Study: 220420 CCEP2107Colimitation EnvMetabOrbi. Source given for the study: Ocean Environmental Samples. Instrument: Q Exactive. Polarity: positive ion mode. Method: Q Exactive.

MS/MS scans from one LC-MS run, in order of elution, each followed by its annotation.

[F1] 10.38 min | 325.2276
79.0545	4	C6H7+
81.0701	7	C6H9+
83.0857	4	C6H11+
91.0545	4	C7H7+
93.0702	8	C7H9+
95.0857	11	C7H11+
97.0647	6	C6H9O+
97.1014	4	C7H13+
107.0857	8	C8H11+
109.0650	3	C7H9O+
109.1014	12	C8H13+
119.0857	6	C9H11+
121.1015	8	C9H13+
123.0806	4	C8H11O+
123.1172	5	C9H15+
131.0857	5	C10H11+ (C11H18N2O lost)
133.1012	6
135.0805	4	C9H11O+ (C12H18N2 lost)
135.1168	4	C10H15+ (C11H14N2O lost)
137.0964	4	C9H13O+ (C12H16N2 lost)
145.1010	5
147.1171	4	C11H15+ (C10H14N2O lost)
149.0964	4	C10H13O+ (C11H16N2 lost)
149.1325	4	C11H17+ (C10H12N2O lost)
157.1016	5	C12H13+ (C9H16N2O lost)
159.1170	4	C12H15+ (C9H14N2O lost)
169.1013	5	C13H13+ (C8H16N2O lost)
171.1168	4	C13H15+ (C8H14N2O lost)
175.1118	3	C12H15O+ (C9H14N2 lost)
176.1072	64	C11H14NO+ (C10H15N lost)
197.1323	4	C15H17+ (C6H12N2O lost)
265.1586	4	C19H21O+ (C2H8N2 lost)
281.1646	6	C18H21N2O+ (C3H8 lost)
296.1882	4
307.2629	7
325.2264	100	C21H29N2O+ (precursor)
Assignment: Ion formula C21H29N2O+; adduct and structure open. Class: Benzene and substituted derivatives. (p = 1.00)

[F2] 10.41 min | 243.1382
81.0701	3
91.0544	4	C7H7+ (C9H12O2 lost)
93.0699	2
95.0493	55	C6H7O+ (C10H12O lost)
95.0854	3
105.0699	3
107.0856	2
109.0647	3
117.0698	2
119.0857	36	C9H11+ (C7H8O2 lost)
123.0808	3
125.0598	2
131.0857	3
133.1014	4
135.0807	3
137.0598	2
143.0861	5	C11H11+ (C5H8O2 lost)
145.1012	4
155.0855	3	C12H11+ (C4H8O2 lost)
157.1014	8	C12H13+ (C4H6O2 lost)
159.0807	15	C11H11O+ (C5H8O lost)
159.1170	10	C12H15+ (C4H4O2 lost)
161.0963	6	C11H13O+ (C5H6O lost)
168.0939	3
169.1012	3
173.0966	4	C12H13O+ (C4H6O lost)
173.1332	5	C13H17+ (C3H2O2 lost)
183.1174	9	C14H15+ (C2H4O2 lost)
185.0961	4	C13H13O+ (C3H6O lost)
187.1120	4	C13H15O+ (C3H4O lost)
199.1121	2
200.1195	7
201.0899	3
201.1276	84	C14H17O+ (C2H2O lost)
225.1641	5
243.1382	100	C16H19O2+ (precursor)
Assignment: Ion formula C16H19O2+; adduct and structure open. (p = 1.00)

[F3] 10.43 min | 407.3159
79.0545	22	C6H7+
81.0702	67	C6H9+
83.0494	22	C5H7O+
93.0701	48	C7H9+
95.0857	66	C7H11+
97.0649	21	C6H9O+
105.0701	38	C8H9+
107.0857	90	C8H11+
109.0649	24	C7H9O+
109.1013	100	C8H13+
119.0857	46	C9H11+
121.1014	52	C9H13+
123.0806	22	C8H11O+
123.1168	20	C9H15+
125.0963	33	C8H13O+
127.1118	17	C8H15O+
133.1013	47
135.1167	28	C10H15+
143.1068	28	C8H15O2+
145.1014	31
147.1170	37	C11H15+
149.0963	20	C10H13O+
149.1327	43	C11H17+
151.1121	18	C10H15O+
157.1015	20	C12H13+
159.1169	34	C12H15+
161.1326	24	C12H17+
163.1482	19	C12H19+
165.1277	78	C11H17O+
173.1329	29	C13H17+
203.1436	17	C14H19O+
223.0637	27
224.0647	42
225.0436	23
226.0442	24
300.0632	31
Assignment: Ion formula C25H43O4+; adduct and structure open. (p = 1.00)

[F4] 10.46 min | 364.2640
79.0544	12	C6H7+
81.0701	18	C6H9+
91.0543	9	C7H7+
93.0700	13	C7H9+
95.0855	12	C7H11+
105.0700	14	C8H9+
107.0856	17	C8H11+
109.1012	14	C8H13+
119.0857	9	C9H11+
121.1011	11	C9H13+
127.1119	8	C8H15O+
129.0699	7	C10H9+
131.0855	10	C10H11+
133.1013	11
135.1168	7	C10H15+
141.0698	8	C11H9+
143.0856	17	C11H11+
145.1014	10
147.1170	8	C11H15+
155.0856	13	C12H11+
157.1014	9	C12H13+
159.1167	9	C12H15+
167.0861	7	C13H11+ (C12H23NO lost)
169.1012	15	C13H13+ (C12H21NO lost)
171.1166	8	C13H15+ (C12H19NO lost)
181.1011	15	C14H13+ (C11H21NO lost)
183.1172	12	C14H15+ (C11H19NO lost)
193.1011	7	C15H13+ (C10H21NO lost)
195.1174	12	C15H15+ (C10H19NO lost)
209.1328	10	C16H17+ (C9H17NO lost)
211.1480	7	C16H19+ (C9H15NO lost)
261.1857	9
329.2448	9
346.2519	7
347.2588	8
364.2632	100	C25H34NO+ (precursor)
Assignment: Tentative composition C25H34NO+. (p = 0.67)

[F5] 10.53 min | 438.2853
79.0546	9	C6H7+
81.0701	18	C6H9+
89.0599	45
91.0543	8	C7H7+
93.0700	16	C7H9+
95.0857	18	C7H11+
97.0648	10	C6H9O+
105.0701	12	C8H9+
107.0857	33	C8H11+
109.1014	25	C8H13+
111.0809	9	C7H11O+
115.0754	8	C6H11O2+
119.0858	19	C9H11+
121.1012	10	C9H13+
123.0805	9	C8H11O+
125.0963	18	C8H13O+
129.0912	13	C7H13O2+
131.0855	9	C10H11+
133.0862	30
133.1013	15
135.0809	8	C9H11O+
135.1169	10	C10H15+
143.0855	8	C11H11+
143.1069	13	C8H15O2+
145.1017	11
149.0237	45	C8H5O3+
149.0964	8	C10H13O+
151.1121	14	C10H15O+
159.1171	12	C12H15+
171.1172	9	C13H15+
173.1332	8	C13H17+
185.1328	10	C14H17+
195.1232	40	C8H19O5+
197.0812	9	C10H13O4+
227.2008	100	C14H27O2+
239.1491	15	C10H23O6+ (C14H17N lost)
Assignment: Ion formula C24H40NO6+; adduct and structure open. (p = 0.99)

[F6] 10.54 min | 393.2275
81.0701	8	C6H9+
83.0495	3
83.0858	3
89.0597	4
93.0702	7	C7H9+
95.0856	10	C7H11+
97.0648	4	C6H9O+
105.0699	5	C8H9+
107.0856	10	C8H11+
109.0649	4	C7H9O+
109.1014	11	C8H13+
115.0753	8	C6H11O2+
119.0856	7	C9H11+
121.1014	8	C9H13+
123.0807	5	C8H11O+
123.1167	3
125.0961	3
131.0856	4	C10H11+
133.1011	8
135.0812	5	C9H11O+
135.1169	4
143.0857	3
145.1015	5
147.1171	5	C11H15+
149.0235	100	C8H5O3+
149.0965	5	C10H13O+
151.1122	5	C10H15O+
157.1015	4
159.1168	6	C12H15+
161.0964	3
161.1327	3
167.0340	5	C8H7O4+
173.0961	4	C12H13O+
173.1326	4
183.1167	3
205.1226	4
Assignment: Ion C22H33O6+, likely [M+H]+ of C22H32O6; structure open. (p = 0.95)

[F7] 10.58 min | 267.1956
81.0701	11	C6H9+ (C10H18O3 lost)
93.0700	7	C7H9+ (C9H18O3 lost)
95.0857	10	C7H11+ (C9H16O3 lost)
97.1012	3
98.9843	10
99.0442	14	C5H7O2+ (C11H20O lost)
105.0700	5	C8H9+ (C8H18O3 lost)
107.0854	9	C8H11+ (C8H16O3 lost)
109.0648	5	C7H9O+ (C9H18O2 lost)
109.1013	10	C8H13+ (C8H14O3 lost)
119.0857	8	C9H11+ (C7H16O3 lost)
121.1014	6	C9H13+ (C7H14O3 lost)
123.0804	9	C8H11O+ (C8H16O2 lost)
123.1168	4
133.1013	28
147.0805	6
147.1170	5	C11H15+ (C5H12O3 lost)
155.0858	8
171.1172	4
179.1437	8	C12H19O+ (C4H8O2 lost)
183.1174	4	C14H15+ (C2H12O3 lost)
189.1641	4	C14H21+ (C2H6O3 lost)
197.1326	4	C15H17+ (CH10O3 lost)
207.1190	6
207.1746	100	C14H23O+ (C2H4O2 lost)
209.1326	4
221.1903	13	C15H25O+ (CH2O2 lost)
223.1479	6
224.1199	4
225.1276	26
225.1852	81	C14H25O2+ (C2H2O lost)
243.1966	4
249.1635	6
249.1854	7	C16H25O2+ (H2O lost)
252.1508	3
267.1972	35	C16H27O3+ (precursor)
Assignment: Ion formula C16H27O3+; adduct and structure open. (p = 0.99)

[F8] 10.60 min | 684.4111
81.0702	15	C6H9+
83.0857	36	C6H11+
93.0700	9	C7H9+
95.0856	8	C7H11+
97.0651	9	C6H9O+
107.0858	8	C8H11+
109.1014	100	C8H13+
111.0806	22	C7H11O+
123.0804	11	C8H11O+
123.1170	15	C9H15+
129.0913	8	C7H13O2+
133.1012	10
135.1169	7	C10H15+
145.1013	7
147.1170	7	C11H15+
151.1120	22	C10H15O+
159.1169	15	C12H15+
161.0599	8	C10H9O2+
161.1327	8	C12H17+
165.0912	7	C10H13O2+
173.0596	8	C11H9O2+
173.1323	8	C13H17+
175.1126	9	C12H15O+
189.0544	8	C11H9O3+
201.1639	12	C15H21+
225.0911	11	C15H13O2+
243.1746	11	C17H23O+
261.1855	13	C17H25O2+
267.1020	13	C17H15O3+
285.1122	28	C17H17O4+
301.1080	8	C17H17O5+
303.1230	25	C17H19O5+
353.1754	20	C22H25O4+
371.1866	13	C22H27O5+
503.2820	18
521.2897	32	C32H41O6+ (C7H17NO3 lost)
Assignment: Ion C39H58NO9+, likely [M+NH4]+ of C39H54O9; structure open. (p = 0.97)

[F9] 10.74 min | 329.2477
79.0545	17	C6H7+
81.0702	41	C6H9+
93.0700	37	C7H9+
95.0857	40	C7H11+
97.0649	16	C6H9O+
101.0599	86	C5H9O2+
105.0701	44	C8H9+
107.0857	38	C8H11+
109.0650	18	C7H9O+
109.1011	38	C8H13+
117.0699	16	C9H9+
119.0855	36	C9H11+
121.1011	35	C9H13+
123.1167	17	C9H15+
129.0546	29
131.0858	31	C10H11+ (C12H22O2 lost)
133.1015	39
135.1163	22	C10H15+ (C12H18O2 lost)
143.0858	26	C11H11+ (C11H22O2 lost)
145.1013	51
147.1167	34	C11H15+ (C11H18O2 lost)
157.1015	32	C12H13+ (C10H20O2 lost)
159.1171	83	C12H15+ (C10H18O2 lost)
161.1325	22	C12H17+ (C10H16O2 lost)
171.1165	22	C13H15+ (C9H18O2 lost)
173.1324	45	C13H17+ (C9H16O2 lost)
185.1329	26	C14H17+ (C8H16O2 lost)
187.1488	17	C14H19+ (C8H14O2 lost)
199.1487	20	C15H19+ (C7H14O2 lost)
201.1636	20	C15H21+ (C7H12O2 lost)
203.1797	23	C15H23+ (C7H10O2 lost)
213.1640	21	C16H21+ (C6H12O2 lost)
215.1798	42	C16H23+ (C6H10O2 lost)
273.1846	26	C18H25O2+ (C4H8 lost)
297.1490	45
329.2482	100	C22H33O2+ (precursor)
Assignment: Ion formula C22H33O2+; adduct and structure open. (p = 0.99)

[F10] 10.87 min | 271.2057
81.0700	2	C6H9+ (C13H18O lost)
93.0700	2	C7H9+ (C12H18O lost)
95.0855	3	C7H11+ (C12H16O lost)
97.1014	2	C7H13+ (C12H14O lost)
105.0698	2	C8H9+ (C11H18O lost)
107.0855	2	C8H11+ (C11H16O lost)
109.1012	4	C8H13+ (C11H14O lost)
121.1009	2	C9H13+ (C10H14O lost)
123.1165	2	C9H15+ (C10H12O lost)
133.1015	2
135.1174	2	C10H15+ (C9H12O lost)
143.0854	2	C11H11+ (C8H16O lost)
147.1168	2	C11H15+ (C8H12O lost)
149.0961	2	C10H13O+ (C9H14 lost)
155.0859	2	C12H11+ (C7H16O lost)
157.1013	2	C12H13+ (C7H14O lost)
159.0810	2	C11H11O+ (C8H16 lost)
161.0960	2	C11H13O+ (C8H14 lost)
161.1330	2	C12H17+ (C7H10O lost)
169.1011	2	C13H13+ (C6H14O lost)
171.1169	2	C13H15+ (C6H12O lost)
173.0967	3	C12H13O+ (C7H14 lost)
173.1328	3	C13H17+ (C6H10O lost)
175.1119	13	C12H15O+ (C7H12 lost)
187.1119	5	C13H15O+ (C6H12 lost)
187.1468	2
189.1280	10	C13H17O+ (C6H10 lost)
197.1340	2
201.0923	2
201.1274	6	C14H17O+ (C5H10 lost)
202.0991	3
215.1419	3
228.1507	3	C16H20O+•
229.1582	3	C16H21O+ (C3H6 lost)
253.1944	4	C19H25+ (H2O lost)
271.2057	100	C19H27O+ (precursor)
Assignment: Ion formula C19H27O+; adduct and structure open. (p = 1.00)
